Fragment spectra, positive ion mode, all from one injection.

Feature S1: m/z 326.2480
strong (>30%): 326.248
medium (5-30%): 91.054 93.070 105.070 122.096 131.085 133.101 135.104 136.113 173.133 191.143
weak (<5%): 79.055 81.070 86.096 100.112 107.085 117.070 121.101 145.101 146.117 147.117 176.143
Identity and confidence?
Ion formula C22H32NO+; adduct and structure open. Retention 245 s.
Peak formulas, by exact mass: 79.055 = C6H7+ | 81.070 = C6H9+ | 86.096 = C5H12N+ | 91.054 = C7H7+ | 93.070 = C7H9+ | 100.112 = C6H14N+ | 105.070 = C8H9+ | 107.085 = C8H11+ | 117.070 = C9H9+ | 121.101 = C9H13+ | 122.096 = C8H12N+ | 131.085 = C10H11+ | 133.101 = C10H13+ | 135.104 = C9H13N+• | 136.113 = C9H14N+ | 145.101 = C11H13+ | 147.117 = C11H15+ | 173.133 = C13H17+ | 176.143 = C12H18N+ | 191.143 = C13H19O+ | 326.248 = C22H32NO+ precursor

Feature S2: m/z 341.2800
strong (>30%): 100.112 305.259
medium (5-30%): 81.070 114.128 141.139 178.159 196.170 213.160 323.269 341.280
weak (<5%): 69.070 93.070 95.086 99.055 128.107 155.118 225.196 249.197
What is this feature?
Likely formula C19H36N2O3 ([M+H]+, ion C19H37N2O3+). Retention 243 s.
Peak formulas, by exact mass: 81.070 = C6H9+ | 100.112 = C6H14N+ | 114.128 = C7H16N+ | 141.139 = C8H17N2+ | 178.159 = C12H20N+ | 196.170 = C12H22NO+ | 213.160 = C11H21N2O2+ | 225.196 = C13H25N2O+ | 305.259 = C19H33N2O+ (2 H2O lost) | 323.269 = C19H35N2O2+ (H2O lost) | 341.280 = C19H37N2O3+ precursor

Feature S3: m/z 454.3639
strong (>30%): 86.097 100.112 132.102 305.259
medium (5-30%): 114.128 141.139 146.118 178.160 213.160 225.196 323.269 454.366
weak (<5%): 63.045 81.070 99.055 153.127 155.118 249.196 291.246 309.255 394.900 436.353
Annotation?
Tentative composition C25H48N3O4+. Retention 239 s.
Peak formulas, by exact mass: 86.097 = C5H12N+ | 100.112 = C6H14N+ | 114.128 = C7H16N+ | 132.102 = C6H14NO2+ | 141.139 = C8H17N2+ | 146.118 = C7H16NO2+ | 155.118 = C8H15N2O+ | 178.160 = C12H20N+ | 213.160 = C11H21N2O2+ | 225.196 = C13H25N2O+ | 249.196 = C15H25N2O+ | 305.259 = C19H33N2O+ | 323.269 = C19H35N2O2+ | 454.366 = C25H48N3O4+ precursor

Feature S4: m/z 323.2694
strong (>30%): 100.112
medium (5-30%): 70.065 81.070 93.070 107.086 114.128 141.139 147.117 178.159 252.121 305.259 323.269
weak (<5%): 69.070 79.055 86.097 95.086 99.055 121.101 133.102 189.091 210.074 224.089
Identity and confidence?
Ion formula C19H35N2O2+; adduct and structure open. Retention 240 s.
Peak formulas, by exact mass: 70.065 = C4H8N+ | 81.070 = C6H9+ | 93.070 = C7H9+ | 95.086 = C7H11+ | 99.055 = C4H7N2O+ | 100.112 = C6H14N+ | 107.086 = C8H11+ | 114.128 = C7H16N+ | 141.139 = C8H17N2+ | 147.117 = C11H15+ | 178.159 = C12H20N+ | 305.259 = C19H33N2O+ (H2O lost) | 323.269 = C19H35N2O2+ precursor

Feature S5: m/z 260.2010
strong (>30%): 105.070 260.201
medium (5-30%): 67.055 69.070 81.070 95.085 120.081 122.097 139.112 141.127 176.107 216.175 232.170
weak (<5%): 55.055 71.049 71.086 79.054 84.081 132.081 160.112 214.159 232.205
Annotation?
Ion formula C17H26NO+; adduct and structure open. Retention 243 s.
Peak formulas, by exact mass: 67.055 = C5H7+ | 69.070 = C5H9+ | 81.070 = C6H9+ | 95.085 = C7H11+ | 105.070 = C8H9+ | 120.081 = C8H10N+ | 122.097 = C8H12N+ | 139.112 = C9H15O+ | 141.127 = C9H17O+ | 176.107 = C11H14NO+ (C6H12 lost) | 214.159 = C15H20N+ (C2H6O lost) | 216.175 = C15H22N+ (C2H4O lost) | 232.170 = C15H22NO+ (C2H4 lost) | 260.201 = C17H26NO+ precursor

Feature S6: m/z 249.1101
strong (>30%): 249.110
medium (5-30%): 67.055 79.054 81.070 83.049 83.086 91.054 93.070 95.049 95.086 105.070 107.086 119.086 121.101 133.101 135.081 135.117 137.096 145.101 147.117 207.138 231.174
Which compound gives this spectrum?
Likely formula C12H18O4 ([M+Na]+, ion C12H18NaO4+). Retention 236 s.
Peak formulas, by exact mass: 67.055 = C5H7+ | 79.054 = C6H7+ | 81.070 = C6H9+ | 83.049 = C5H7O+ | 83.086 = C6H11+ | 91.054 = C7H7+ | 93.070 = C7H9+ | 95.049 = C6H7O+ | 95.086 = C7H11+ | 105.070 = C8H9+ | 107.086 = C8H11+ | 119.086 = C9H11+ | 121.101 = C9H13+ | 133.101 = C10H13+ | 135.081 = C9H11O+ | 135.117 = C10H15+ | 137.096 = C9H13O+ | 145.101 = C11H13+ | 147.117 = C11H15+ | 249.110 = C12H18NaO4+ precursor

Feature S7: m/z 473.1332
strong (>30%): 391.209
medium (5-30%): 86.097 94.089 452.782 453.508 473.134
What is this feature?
No confident match or formula. Retention 239 s.

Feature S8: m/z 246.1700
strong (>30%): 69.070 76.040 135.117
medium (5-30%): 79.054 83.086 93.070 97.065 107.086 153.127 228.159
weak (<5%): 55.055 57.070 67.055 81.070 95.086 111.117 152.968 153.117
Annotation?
Ion formula C12H24NO4+; adduct and structure open. Likely class: Carboxylic acids and derivatives. Retention 249 s.
Peak formulas, by exact mass: 69.070 = C5H9+ | 76.040 = C2H6NO2+ | 79.054 = C6H7+ | 81.070 = C6H9+ | 83.086 = C6H11+ | 93.070 = C7H9+ | 97.065 = C6H9O+ | 107.086 = C8H11+ | 135.117 = C10H15+ | 153.127 = C10H17O+ (C2H7NO3 lost) | 228.159 = C12H22NO3+ (H2O lost)

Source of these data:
Source given for the study: environmental samples
Acquired on: Q Exactive
This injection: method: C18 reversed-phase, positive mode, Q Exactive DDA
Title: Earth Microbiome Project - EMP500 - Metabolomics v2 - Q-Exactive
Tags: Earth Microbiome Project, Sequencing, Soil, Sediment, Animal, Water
